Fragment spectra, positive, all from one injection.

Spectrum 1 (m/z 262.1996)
227.164	100	C13H23O3+ (loss of H2O + NH3)
209.154	31	C13H21O2+ (loss of 2 H2O + NH3)
228.168	24
189.112	18	C9H17O4+ (loss of C4H11N)
245.138	16
227.130	14
109.101	11	C8H13+
191.146	10
127.111	10	C8H15O+
107.087	9	C8H11+
99.081	9	C6H11O+
143.106	8	C8H15O2+
246.145	8
105.000	6
Likely formula C13H24O4 ([M+NH4]+, ion C13H28NO4+). Retention time: 2.9 min.

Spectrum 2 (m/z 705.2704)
181.049	100	C9H9O4+
343.102	39	C15H19O9+
182.052	15
199.059	10	C9H11O5+
344.104	8
365.198	7	C20H29O6+
163.072	6
407.204	5	C22H31O7+
345.169	5	C20H25O5+
137.059	5	C8H9O2+
181.010	5
203.108	5	C13H15O2+
385.186	5	C19H29O8+
109.028	5	C6H5O2+
Likely formula C35H44O15 ([M+H]+, ion C35H45O15+). Likely class: Lignan glycosides. Retention time: 3.5 min.
Structure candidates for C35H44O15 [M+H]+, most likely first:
- COc1cc(CC(CO)C(CO)Cc2ccc(OC3OC(COC(=O)c4cc(OC)c(O)c(OC)c4)C(O)C(O)C3O)c(OC)c2)ccc1O (in silico): 16%
- none of these: 84%

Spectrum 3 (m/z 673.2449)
181.049	100	C9H9O4+
151.038	70	C8H7O3+
313.091	67	C14H17O8+
169.046	45
325.087	15	C22H13O3+
327.159	14	C20H23O4+
343.104	14	C15H19O9+
295.085	11	C14H15O7+
137.059	11	C8H9O2+
182.054	11
314.098	10
181.084	10	C10H13O3+
152.041	9
199.055	9
Likely formula C34H40O14 ([M+H]+, ion C34H41O14+). Likely class: Tannins. Retention time: 3.5 min.
Structure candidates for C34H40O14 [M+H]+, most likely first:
- COc1cc(C(=O)OCC2OC(OCC3c4cc(CCCO)cc(OC)c4OC3c3ccc(O)c(OC)c3)C(O)C(O)C2O)ccc1O (in silico): 10%
- COc1cc(OC2OC(COC(=O)c3ccc(O)c(OC)c3)C(O)C(O)C2O)cc(C2Oc3c(OC)cc(CCCO)cc3C2CO)c1: 6%
- Saccharumoside A, COc1cc(C(=O)OCC2OC(Oc3ccc(C4Oc5c(OC)cc(CCCO)cc5C4CO)cc3OC)C(O)C(O)C2O)ccc1O: 3%
- none of these: 81%

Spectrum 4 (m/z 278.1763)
261.152	100	C13H25O3S+ (loss of NH3)
278.178	63	precursor
157.157	30	C10H21O+
83.087	20	C6H11+
262.154	18
97.101	16	C7H13+
104.999	10	C3H5O2S+
139.149	8	C10H19+
158.163	5
215.143	4
95.086	4	C7H11+
263.147	4
159.164	3
175.172	3
Composition C13H28NO3S+; not identified further. Likely class: Carboxylic acids and derivatives. Retention time: 3.6 min.

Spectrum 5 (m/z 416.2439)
416.246	100	precursor
295.225	60	C18H31O3+
277.216	39	C18H29O2+
414.283	29
259.203	18	C18H27O+
99.080	15	C6H11O+
161.130	12
163.111	11	C11H15O+
177.127	10	C12H17O+
139.075	10	C8H11O2+
122.028	10	C3H8NO2S+
296.229	9
241.194	8	C18H25+
398.229	8
Likely formula C21H37NO5S ([M+H]+, ion C21H38NO5S+). Likely class: Fatty Acyls. Retention time: 4.2 min.

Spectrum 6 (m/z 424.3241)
407.299	100	C21H43O7+ (loss of NH3)
157.123	58	C9H17O2+
424.326	30	precursor
215.163	25	C12H23O3+
99.080	23	C6H11O+
408.303	16
117.094	12
158.126	10
251.185	10	C12H27O5+
175.134	10	C9H19O3+
115.074	7	C6H11O2+
233.177	7
409.255	6
100.083	5
Likely formula C21H42O7 ([M+NH4]+, ion C21H46NO7+). Retention time: 5.0 min.
Structure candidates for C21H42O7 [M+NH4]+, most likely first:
- C=CCOCC(C)OCC(C)OCC(C)OCC(C)OCC(C)OCC(C)O: 48%
- 1,5,9,13,17,21,25-heptaoxacyclooctacosane, C1COCCCOCCCOCCCOCCCOCCCOCCCOC1: 3%
- none of these: 49%

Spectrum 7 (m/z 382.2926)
382.294	100	precursor
85.028	18	C4H5O2+
323.217	15
365.289	15
95.088	10
324.222	10
159.073	8
137.099	8
380.272	8
267.121	7
310.123	7
121.098	7
336.270	6
329.173	6
acylcarnitine; CAR 15:2; C22H39NO4; [M+H]+. The chain is known only by its carbons and double bonds. Retention time: 5.3 min.

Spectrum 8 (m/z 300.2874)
282.279	100	C18H36NO+ (loss of H2O)
252.266	18
283.283	16
109.102	11	C8H13+
282.245	10
264.273	10
211.213	9
300.288	8	precursor
261.098	7
153.092	7
111.113	7
111.081	6	C7H11O+
161.099	6
114.054	6
Composition C18H38NO2+; not identified further. Retention time: 5.5 min.

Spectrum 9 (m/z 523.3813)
157.122	100	C9H17O2+
99.081	35	C6H11O+
215.164	28	C12H23O3+
175.132	12	C9H19O3+
117.091	11	C6H13O2+
115.075	11	C6H11O2+
523.382	10	precursor
101.097	8	C6H13O+
158.125	8
233.176	7	C12H25O4+
184.073	6
216.168	6
251.181	5	C19H23+
273.206	4
Likely formula C27H54O9 ([M+H]+, ion C27H55O9+). Likely class: Organooxygen compounds. Retention time: 5.7 min.
Structure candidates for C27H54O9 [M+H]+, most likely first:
- C=CCOCC(C)OCC(C)OCC(C)OCC(C)OCC(C)OCC(C)OCC(C)OCC(C)O (in silico): 14%
- C=CCOC(C)COC(C)COC(C)COC(C)COC(C)COC(C)COC(C)COC(C)CO (in silico): 4%
- none of these: 82%

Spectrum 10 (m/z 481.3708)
173.154	100	C10H21O2+
115.112	89	C7H15O+
231.196	17	C13H27O3+
117.091	17	C6H13O2+
481.375	17	precursor
175.132	16	C9H19O3+
233.176	14	C12H25O4+
174.158	8
101.097	6	C6H13O+
307.246	6	C16H35O5+
116.114	5
251.185	4
232.199	4
309.228	4
Likely formula C25H52O8 ([M+H]+, ion C25H53O8+). Likely class: Organooxygen compounds. Retention time: 5.9 min.
Structure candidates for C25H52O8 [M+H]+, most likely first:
- CCCCOCC(C)OCC(C)OCC(C)OCC(C)OCC(C)OCC(C)OCC(C)O: 15%
- CC(C)COC(C)COC(C)COC(C)COC(C)COC(C)COC(C)COC(C)CO: 15%
- CCCCOC(C)COC(C)COC(C)COC(C)COC(C)COC(C)COC(C)CO: 6%
- CCC(C)OCC(C)OCC(C)OCC(C)OCC(C)OCC(C)OCC(C)OCC(C)O: 4%
- none of these: 60%

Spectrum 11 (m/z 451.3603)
451.360	100	precursor
133.085	70
89.060	45
177.112	40
283.174	38	C12H27O7+
134.091	18
257.246	16	C16H33O2+
301.272	12	C18H37O3+
239.146	10
111.115	10	C8H15+
284.174	10
221.137	9
407.337	8	C22H47O6+ (loss of C2H4O)
258.250	8
Likely formula C24H50O7 ([M+H]+, ion C24H51O7+). Likely class: Organooxygen compounds. Retention time: 6.7 min.
Structure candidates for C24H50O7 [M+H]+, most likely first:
- Hexaethylene glycol monododecyl ether, CCCCCCCCCCCCOCCOCCOCCOCCOCCOCCO: 46%
- none of these: 54%

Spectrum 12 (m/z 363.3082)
363.310	100	precursor
195.123	98	C8H19O5+
133.086	51
89.060	34
107.070	17
169.196	12	C12H25+
177.112	11
196.125	11
151.096	10	C6H15O4+
257.247	10	C16H33O2+
258.250	8
213.220	5	C14H29O+
113.133	5
134.088	4
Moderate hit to 3,6,9,12-Tetraoxatetracosan-1-ol, CCCCCCCCCCCCOCCOCCOCCOCCO; C20H42O5 as [M+H]+. The formula is firmer than the structure. Branching and double-bond position are not determined by this spectrum. Retention time: 6.7 min.

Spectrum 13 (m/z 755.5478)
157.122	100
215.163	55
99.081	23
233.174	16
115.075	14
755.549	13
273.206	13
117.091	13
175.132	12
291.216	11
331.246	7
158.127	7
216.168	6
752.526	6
Unassigned. Retention time: 6.7 min.

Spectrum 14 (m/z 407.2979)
117.091	100	C6H13O2+
175.134	51	C9H19O3+
99.081	45	C6H11O+
233.174	40	C12H25O4+
118.096	23
157.123	22	C9H17O2+
135.100	20	C6H15O3+
115.075	17	C6H11O2+
97.065	14	C6H9O+
325.272	13	C20H37O3+ (loss of CH6O4)
176.138	10
101.096	10	C6H13O+
81.071	10	C6H9+
309.232	9
Composition C21H43O7+; not identified further. Likely class: Organooxygen compounds. Retention time: 7.0 min.
Structure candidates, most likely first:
- PPG (7), CC(O)COC(C)COC(C)COC(C)COC(C)COC(C)COC(C)CO as [M+H-H2O]+: 7%
- C=CCOCC(C)OCC(C)OCC(C)OCC(C)OCC(C)OCC(C)O as [M+H]+: 3%
- none of these: 90%

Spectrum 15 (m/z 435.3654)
435.364	100	precursor
239.146	70	C10H23O6+
133.085	55
89.060	48
177.108	25
285.276	17	C18H37O2+
240.153	11
197.220	9
195.124	7	C8H19O5+
111.115	7	C8H15+
151.101	7
107.069	6	C4H11O3+
173.181	5
391.341	5	C22H47O5+ (loss of C2H4O)
Likely formula C24H50O6 ([M+H]+, ion C24H51O6+). Likely class: Organooxygen compounds. Retention time: 7.4 min.
Structure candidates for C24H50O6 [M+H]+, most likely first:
- CCCCCCCCCCCCCCOCCOCCOCCOCCOCCO: 47%
- none of these: 53%

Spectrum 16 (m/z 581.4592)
581.461	100	precursor
133.085	91
177.110	52
89.059	46
371.229	41	C16H35O9+
299.295	32	C19H39O2+
372.230	26
255.265	24
343.320	21	C21H43O3+
221.138	20
117.093	20	C6H13O2+
239.149	20	C10H23O6+
178.114	15
283.180	15
Likely formula C31H64O9 ([M+H]+, ion C31H65O9+). Likely class: Organooxygen compounds. Retention time: 7.6 min.
Structure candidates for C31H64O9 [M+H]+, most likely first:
- CCCCCCCCCCCCCCCOCCOCCOCCOCCOCCOCCOCCOCCO: 28%
- none of these: 72%

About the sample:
Species: Homo sapiens
MS platform: maXis
Time: Week 3
Method: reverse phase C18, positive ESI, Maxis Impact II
Material: skin swab, armpit
Clinical group: healthy
Title: Lululemon clothes study
Accession: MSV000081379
